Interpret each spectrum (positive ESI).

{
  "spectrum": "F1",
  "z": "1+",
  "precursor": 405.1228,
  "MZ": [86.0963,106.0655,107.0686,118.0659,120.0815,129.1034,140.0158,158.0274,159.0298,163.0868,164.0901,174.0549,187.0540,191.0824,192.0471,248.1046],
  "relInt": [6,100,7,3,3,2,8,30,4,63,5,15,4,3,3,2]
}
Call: Ion C18H21N4O5S+, likely [M+H]+ of C18H20N4O5S; structure open. Estimated probability 0.98. Observed at 3.0 min.
Candidates for C18H20N4O5S [M+H]+, with the chance of each: 16% CC1=C(C(=O)O)N2C(=O)C(NC(=O)C(NC(=O)CN)c3ccccc3)C2SC1 (in silico); 4% CC1=C(C(=O)NCC(=O)O)N2C(=O)C(NC(=O)C(N)c3ccccc3)C2SC1 (in silico); 80% none of these
Annotated peaks: m/z 86.0963 C5H12N+; m/z 106.0655 C7H8N+; m/z 140.0158 C6H6NOS+; m/z 158.0274 C6H8NO2S+; m/z 163.0868 C9H11N2O+; m/z 174.0549 C10H8NO2+

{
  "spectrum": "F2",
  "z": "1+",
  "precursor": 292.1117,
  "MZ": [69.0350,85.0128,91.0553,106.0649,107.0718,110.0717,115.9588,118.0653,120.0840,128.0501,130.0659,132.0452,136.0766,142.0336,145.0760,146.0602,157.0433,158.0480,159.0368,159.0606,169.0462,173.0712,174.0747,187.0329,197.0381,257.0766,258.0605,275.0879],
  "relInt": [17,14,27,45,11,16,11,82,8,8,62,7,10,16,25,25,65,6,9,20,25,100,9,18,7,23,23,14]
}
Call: Ion C14H18N3O2S+, likely [M+H]+ of C14H17N3O2S; structure open. Estimated probability 0.90. Observed at 2.8 min.
Candidates for C14H17N3O2S [M+H]+, with the chance of each: 11% Fasudil, O=S(=O)(c1cccc2cnccc12)N1CCCNCC1; 89% none of these
Annotated peaks: m/z 91.0553 C7H7+; m/z 106.0649 C7H8N+; m/z 110.0717 C5H8N3+; m/z 118.0653 C8H8N+; m/z 128.0501 C9H6N+; m/z 130.0659 C9H8N+; m/z 132.0452 C8H6NO+; m/z 136.0766 C8H10NO+; m/z 145.0760 C9H9N2+; m/z 146.0602 C9H8NO+; m/z 157.0433 C6H9N2OS+; m/z 173.0712 C10H9N2O+; m/z 187.0329 C10H7N2S+; m/z 197.0381 C8H9N2O2S+ loss of C6H9N

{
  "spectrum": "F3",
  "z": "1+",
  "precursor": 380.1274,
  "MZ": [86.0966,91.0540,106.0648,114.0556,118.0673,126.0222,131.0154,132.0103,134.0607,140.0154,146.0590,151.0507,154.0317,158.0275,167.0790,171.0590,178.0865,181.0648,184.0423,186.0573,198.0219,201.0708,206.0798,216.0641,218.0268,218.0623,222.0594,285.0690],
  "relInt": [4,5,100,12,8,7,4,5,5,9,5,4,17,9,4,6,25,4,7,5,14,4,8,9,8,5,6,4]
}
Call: Ion C17H22N3O5S+, likely [M+H]+ of C17H21N3O5S; structure open. Estimated probability 0.91. Observed at 3.1 min.
Candidates for C17H21N3O5S [M+H]+, with the chance of each: 7% COC(=O)C(NC(=O)C(N)c1ccccc1)C1NC(C(=O)O)=C(C)CS1 (in silico); 6% COC1(NC(=O)C(N)c2ccccc2)C(=O)N2C(C(=O)O)C(C)(C)SC21; 87% none of these
Annotated peaks: m/z 91.0540 C7H7+; m/z 106.0648 C7H8N+; m/z 114.0556 C5H8NO2+; m/z 126.0222 C2H8NO3S+; m/z 131.0154 C5H7O2S+; m/z 134.0607 C8H8NO+; m/z 154.0317 C7H8NOS+; m/z 158.0275 C6H8NO2S+; m/z 171.0590 C7H11N2OS+; m/z 178.0865 C10H12NO2+; m/z 184.0423 C8H10NO2S+; m/z 198.0219 C8H8NO3S+; m/z 216.0641 C4H14N3O5S+; m/z 218.0268 C11H8NO2S+; m/z 222.0594 C11H12NO2S+; m/z 285.0690 C15H13N2O2S+ loss of C2H9NO3

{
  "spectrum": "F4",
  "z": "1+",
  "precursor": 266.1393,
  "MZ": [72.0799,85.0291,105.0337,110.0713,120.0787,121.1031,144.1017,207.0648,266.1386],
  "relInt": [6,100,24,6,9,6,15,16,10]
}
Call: Composition C14H20NO4+; not identified further. Class: Benzene and substituted derivatives. Estimated probability 1.00. Observed at 2.5 min.
Candidates for C14H19NO4 [M+H]+, with the chance of each: 30% Benzoyl-carnitine, C[N+](C)(C)CC(CC(=O)[O-])OC(=O)c1ccccc1; 70% none of these
Annotated peaks: m/z 72.0799 C4H10N+; m/z 85.0291 C4H5O2+; m/z 105.0337 C7H5O+; m/z 144.1017 C7H14NO2+; m/z 207.0648 C11H11O4+ loss of C3H9N; m/z 266.1386 C14H20NO4+ precursor

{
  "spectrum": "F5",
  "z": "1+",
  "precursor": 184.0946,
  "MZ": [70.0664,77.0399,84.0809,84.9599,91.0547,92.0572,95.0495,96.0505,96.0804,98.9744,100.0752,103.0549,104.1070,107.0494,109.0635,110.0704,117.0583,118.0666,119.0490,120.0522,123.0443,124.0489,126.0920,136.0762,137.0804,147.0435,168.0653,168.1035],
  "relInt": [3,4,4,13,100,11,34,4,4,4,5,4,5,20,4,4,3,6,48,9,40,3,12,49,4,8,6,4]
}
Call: Composition C7H15NNaO3+; not identified further. Another ion of the same compound would help confirm this. Estimated probability 0.97. Observed at 0.2 min.
Annotated peaks: m/z 84.0809 C5H10N+; m/z 91.0547 C7H7+ loss of H8NNaO3; m/z 95.0495 C6H7O+ loss of CH8NNaO2; m/z 100.0752 C5H10NO+ loss of C2H5NaO2; m/z 104.1070 C5H14NO+ loss of C2HNaO2; m/z 107.0494 C7H7O+ loss of H8NNaO2; m/z 126.0920 C7H12NO+ loss of H3NaO2

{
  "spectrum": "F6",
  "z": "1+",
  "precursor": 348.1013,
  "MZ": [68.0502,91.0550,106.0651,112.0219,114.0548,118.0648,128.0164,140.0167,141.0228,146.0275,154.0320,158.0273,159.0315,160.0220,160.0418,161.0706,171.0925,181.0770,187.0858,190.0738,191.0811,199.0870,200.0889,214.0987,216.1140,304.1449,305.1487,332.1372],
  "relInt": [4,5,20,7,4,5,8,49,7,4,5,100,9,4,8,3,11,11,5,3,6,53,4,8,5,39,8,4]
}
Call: Ion C16H18N3O4S+, likely [M+H]+ of C16H17N3O4S; structure open. Estimated probability 1.00. Observed at 3.3 min.
Candidates for C16H17N3O4S [M+H]+, with the chance of each: 16% CC1=C(C(=O)O)NC(C2NC(=O)C(c3ccccc3)NC2=O)SC1; 3% CC1C=C(C(=O)O)N2C(=O)C(NC(=O)CNc3ccccc3)C2S1; 3% CC1=CN2C(=O)C(NC(=O)C(N)c3ccccc3)C2SC1C(=O)O; 78% none of these
Annotated peaks: m/z 68.0502 C4H6N+; m/z 91.0550 C7H7+; m/z 106.0651 C7H8N+; m/z 112.0219 C5H6NS+; m/z 114.0548 C5H8NO2+; m/z 118.0648 C8H8N+; m/z 128.0164 C5H6NOS+; m/z 140.0167 C6H6NOS+; m/z 154.0320 C7H8NOS+; m/z 158.0273 C6H8NO2S+; m/z 160.0220 C9H6NS+; m/z 171.0925 C11H11N2+; m/z 187.0858 C11H11N2O+; m/z 191.0811 C10H11N2O2+; m/z 199.0870 C12H11N2O+; m/z 216.1140 C12H14N3O+

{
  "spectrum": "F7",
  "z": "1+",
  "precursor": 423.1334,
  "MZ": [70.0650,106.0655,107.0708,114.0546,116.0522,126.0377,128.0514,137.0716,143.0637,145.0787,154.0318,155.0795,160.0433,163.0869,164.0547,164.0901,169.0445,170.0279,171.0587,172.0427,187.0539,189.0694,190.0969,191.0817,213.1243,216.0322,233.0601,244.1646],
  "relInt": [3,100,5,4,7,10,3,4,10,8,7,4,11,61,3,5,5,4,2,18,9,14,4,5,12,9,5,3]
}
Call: Ion C18H23N4O6S+, likely [M+H]+ of C18H22N4O6S; structure open. Class: Carboxylic acids and derivatives. Estimated probability 0.96. Observed at 3.0 min.
Annotated peaks: m/z 106.0655 C7H8N+; m/z 116.0522 C5H10NS+; m/z 126.0377 C6H8NS+; m/z 137.0716 C7H9N2O+; m/z 143.0637 C6H11N2S+; m/z 145.0787 C6H13N2S+; m/z 154.0318 C7H8NOS+; m/z 160.0433 C6H10NO2S+; m/z 163.0869 C9H11N2O+; m/z 170.0279 C7H8NO2S+; m/z 172.0427 C7H10NO2S+; m/z 191.0817 C10H11N2O2+; m/z 213.1243 C10H17N2O3+; m/z 216.0322 C8H10NO4S+

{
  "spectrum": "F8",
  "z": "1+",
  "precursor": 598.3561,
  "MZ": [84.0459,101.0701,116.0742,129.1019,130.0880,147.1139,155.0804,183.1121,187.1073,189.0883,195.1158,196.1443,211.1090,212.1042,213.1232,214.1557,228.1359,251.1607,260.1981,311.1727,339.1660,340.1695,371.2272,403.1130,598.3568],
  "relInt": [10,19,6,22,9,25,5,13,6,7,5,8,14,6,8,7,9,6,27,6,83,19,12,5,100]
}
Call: Ion C27H48N7O8+, likely [M+H]+ of C27H47N7O8; structure open. Class: Polypeptides. Estimated probability 0.96. Observed at 2.9 min.
Candidates for C27H47N7O8 [M+H]+, with the chance of each: 8% CC(C)CC(NC(=O)C(CCC(N)=O)NC(=O)C(NC(=O)C1CCC(=O)N1)C(C)C)C(=O)NC(CCCCN)C(=O)O (in silico); 5% CCC(C)C(NC(=O)C(CCC(N)=O)NC(=O)C(NC(=O)C1CCC(=O)N1)C(C)C)C(=O)NC(CCCCN)C(=O)O (in silico); 87% none of these
Annotated peaks: m/z 129.1019 C6H13N2O+; m/z 147.1139 C6H15N2O2+; m/z 187.1073 C8H15N2O3+; m/z 189.0883 C8H9N6+; m/z 196.1443 C10H18N3O+; m/z 211.1090 C10H15N2O3+; m/z 213.1232 C10H17N2O3+; m/z 214.1557 C10H20N3O2+; m/z 260.1981 C12H26N3O3+; m/z 311.1727 C14H23N4O4+; m/z 339.1660 C15H23N4O5+; m/z 598.3568 C27H48N7O8+ precursor

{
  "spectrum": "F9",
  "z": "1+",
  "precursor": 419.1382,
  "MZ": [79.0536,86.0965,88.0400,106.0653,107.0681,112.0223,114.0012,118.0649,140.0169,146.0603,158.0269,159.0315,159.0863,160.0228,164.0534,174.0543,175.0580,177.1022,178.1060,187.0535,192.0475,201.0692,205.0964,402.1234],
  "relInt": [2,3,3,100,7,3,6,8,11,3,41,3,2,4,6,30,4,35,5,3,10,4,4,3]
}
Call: Ion C19H23N4O5S+, likely [M+H]+ of C19H22N4O5S; structure open. Estimated probability 0.99. Observed at 3.2 min.
Candidates for C19H22N4O5S [M+H]+, with the chance of each: 19% CC1=C(C(=O)O)N2C(=O)C(NC(=O)C(NC(=O)C(C)N)c3ccccc3)C2SC1 (in silico); 81% none of these
Annotated peaks: m/z 106.0653 C7H8N+; m/z 114.0012 C4H4NOS+; m/z 118.0649 C8H8N+; m/z 140.0169 C6H6NOS+; m/z 158.0269 C6H8NO2S+; m/z 164.0534 C9H10NS+; m/z 174.0543 C10H8NO2+; m/z 177.1022 C10H13N2O+; m/z 192.0475 C10H10NOS+

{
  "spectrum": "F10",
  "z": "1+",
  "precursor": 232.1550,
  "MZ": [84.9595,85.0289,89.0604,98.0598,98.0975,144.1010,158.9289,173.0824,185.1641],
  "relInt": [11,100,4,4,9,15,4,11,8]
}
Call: [M+H]+ of CAR 4:0, C11H21NO4 (rule-based lipid annotation). Observed at 0.7 min.
Annotated peaks: m/z 85.0289 C4H5O2+; m/z 98.0975 C6H12N+

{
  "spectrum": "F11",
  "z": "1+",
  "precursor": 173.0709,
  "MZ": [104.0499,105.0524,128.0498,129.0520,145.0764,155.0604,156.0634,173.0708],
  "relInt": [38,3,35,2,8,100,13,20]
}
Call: Ion C10H9N2O+, likely [M+H]+ of C10H8N2O; structure open. Estimated probability 1.00. Observed at 3.2 min.
Annotated peaks: m/z 104.0499 C7H6N+ loss of C3H3NO; m/z 128.0498 C9H6N+ loss of CH3NO; m/z 145.0764 C9H9N2+ loss of CO; m/z 155.0604 C10H7N2+ loss of H2O; m/z 173.0708 C10H9N2O+ precursor

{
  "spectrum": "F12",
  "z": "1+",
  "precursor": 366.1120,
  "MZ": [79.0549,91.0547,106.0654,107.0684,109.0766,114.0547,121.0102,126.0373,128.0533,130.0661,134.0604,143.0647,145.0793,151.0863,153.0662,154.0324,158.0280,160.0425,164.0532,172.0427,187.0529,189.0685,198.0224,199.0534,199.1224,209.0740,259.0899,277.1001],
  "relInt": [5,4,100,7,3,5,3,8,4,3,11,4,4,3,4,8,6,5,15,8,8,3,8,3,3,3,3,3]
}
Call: Ion C16H20N3O5S+, likely [M+H]+ of C16H19N3O5S; structure open. Class: Carboxylic acids and derivatives. Estimated probability 0.90. Observed at 2.8 min.
Candidates for C16H19N3O5S [M+H]+, with the chance of each: 24% CC1=C(C(=O)O)NC(C(NC(=O)C(N)c2ccccc2)C(=O)O)SC1; 4% CC1CSC2C(NC(=O)C(N)c3ccccc3)C(=O)N2C1(O)C(=O)O; 72% none of these
Annotated peaks: m/z 79.0549 C6H7+; m/z 91.0547 C7H7+; m/z 106.0654 C7H8N+; m/z 114.0547 C5H8NO2+; m/z 126.0373 C6H8NS+; m/z 134.0604 C8H8NO+; m/z 145.0793 C6H13N2S+; m/z 154.0324 C7H8NOS+; m/z 158.0280 C6H8NO2S+; m/z 160.0425 C6H10NO2S+; m/z 164.0532 C9H10NS+; m/z 172.0427 C7H10NO2S+; m/z 187.0529 C7H11N2O2S+; m/z 198.0224 C8H8NO3S+

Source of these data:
Organism or sample type: Acinonyx jubatus
MS platform: maXis
Time: DAY 46
Health: healthy
Method: C18 positive ESI maXis
Material: feces
Study: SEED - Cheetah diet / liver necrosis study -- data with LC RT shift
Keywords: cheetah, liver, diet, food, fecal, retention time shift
